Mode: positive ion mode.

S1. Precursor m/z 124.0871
83.0611 ... 327 (C4H7N2+), 84.0611 ... 53, 106.0628 ... 66, 107.0608 ... 159 (C6H7N2+), 122.0952 ... 118, 124.0874 ... 999 (C6H10N3+ precursor)
-> Ion formula C6H10N3+; adduct and structure open. Confidence 1.00. Elutes at 790 s.

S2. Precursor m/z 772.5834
184.0739 ... 999 (C5H15NO4P+), 185.0768 ... 73, 195.0033 ... 124, 196.0745 ... 247, 603.5319 ... 62
-> Precursor ion composition C43H83NO8P+; no structure assigned. Elutes at 609 s.

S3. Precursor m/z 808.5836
146.9820 ... 908 (C2H5NaO4P+), 184.0734 ... 160, 603.5397 ... 293 (C42H69NO+•), 604.5370 ... 143, 625.5162 ... 705, 626.5237 ... 376 (C35H74NNaO4P+)
749.5115 ... 641 (C41H75NaO8P+), 750.5117 ... 273, 751.5207 ... 116, 808.5820 ... 999 (C44H84NNaO8P+ precursor)
-> Ion formula C44H84NNaO8P+; adduct and structure open. Class: Glycerophospholipids. Confidence 0.95. Elutes at 547 s.

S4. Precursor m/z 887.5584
146.9813 ... 98 (C2H5NaO4P+), 184.0754 ... 107, 283.0200 ... 999 (C6H13NaO9P+), 504.3484 ... 86, 603.5433 ... 72, 605.5462 ... 86 (C37H74NaO4+)
606.5611 ... 59, 808.5965 ... 100, 809.5876 ... 105, 887.5594 ... 215 (C45H85NaO13P+ precursor)
-> C45H85NaO13P+; most likely C45H85O13P as [M+Na]+. No structure assigned. Class: Glycerophospholipids. Confidence 0.94. Elutes at 544 s.

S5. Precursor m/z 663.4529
311.2964 ... 62, 439.2050 ... 340 (C26H32O4P+), 440.2078 ... 122, 495.2659 ... 999 (C30H40O4P+), 496.2696 ... 337, 551.3287 ... 706 (C34H48O4P+)
552.3344 ... 252, 607.3926 ... 391 (C38H56O4P+), 608.3942 ... 200, 663.4537 ... 158 (C42H64O4P+ precursor)
-> [M+H]+ of Tris(2,4-di-tert-butylphenyl)phosphate (C42H63O4P); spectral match. c1cc(OP(=O)(Oc2ccc(C(C)(C)C)cc2C(C)(C)C)Oc2ccc(C(C)(C)C)cc2C(C)(C)C)c(C(C)(C)C)cc1C(C)(C)C. (Organic acids and derivatives > Organic phosphoric acids and derivatives). Elutes at 703 s.

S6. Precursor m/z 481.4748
225.2340 ... 129, 226.2176 ... 881 (C14H28NO+), 227.2176 ... 124, 243.2433 ... 168 (C14H31N2O+), 254.2439 ... 82, 281.2957 ... 149 (C18H37N2+)
282.2798 ... 999 (C18H36NO+), 283.2807 ... 259, 299.3042 ... 133, 300.3134 ... 37
-> C30H61N2O2+; most likely C30H60N2O2 as [M+H]+. No structure assigned. Confidence 0.97. Elutes at 630 s.
Candidates for C30H60N2O2 [M+H]+, with the chance of each: 0.18 CCCCCCCCCCCCCCCC(=O)NCCNC(=O)CCCCCCCCCCC (in silico) | 0.82 none of these

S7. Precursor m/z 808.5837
86.0969 ... 97 (C5H12N+), 146.9822 ... 999 (C2H5NaO4P+), 184.0744 ... 113, 603.5362 ... 353 (C39H71O4+), 604.5347 ... 140, 625.5170 ... 675
626.5240 ... 287 (C35H74NNaO4P+), 749.5096 ... 590 (C41H75NaO8P+), 750.5124 ... 269, 808.5845 ... 883 (C44H84NNaO8P+ precursor)
-> Ion formula C44H84NNaO8P+; adduct and structure open. Class: Glycerophospholipids. Confidence 0.95. Elutes at 514 s.

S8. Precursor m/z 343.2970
95.0875 ... 54, 105.0341 ... 360 (C7H5O+), 106.0371 ... 54, 163.0755 ... 150 (C10H11O2+), 183.1775 ... 78, 240.2335 ... 999 (C15H30NO+)
241.2335 ... 86
-> Ion formula C19H39N2O3+; adduct and structure open. Class: Carboxylic acids and derivatives. Confidence 1.00. Elutes at 344 s.

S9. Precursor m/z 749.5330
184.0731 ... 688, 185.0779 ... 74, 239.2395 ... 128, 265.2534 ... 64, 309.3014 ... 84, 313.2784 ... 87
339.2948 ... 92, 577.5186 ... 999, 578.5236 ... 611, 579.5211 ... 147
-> No confident match or formula. Elutes at 560 s.

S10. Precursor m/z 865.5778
265.2518 ... 159 (C18H33O+), 504.3454 ... 199, 603.5369 ... 454 (C39H71O4+), 604.5375 ... 136, 605.5499 ... 999 (C39H73O4+), 606.5499 ... 292
625.5154 ... 152 (C34H74O7P+), 749.5208 ... 131, 808.5853 ... 465, 809.5844 ... 123
-> C45H86O13P+; most likely C45H85O13P as [M+H]+. No structure assigned. Class: Glycerophospholipids. Confidence 0.98. Elutes at 465 s.

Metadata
Acquired on: maXis
Preparation in this study: C18 reversed-phase UHPLC, Bruker maXis Impact QTOF, positive polarity LC-MS/MS; SEED and FoodOmics gradients.
Sample metadata: run type: standard; material: glyphosate; dose: 0.05 mg/mL
Title: glyphosate commercial standard
Accession: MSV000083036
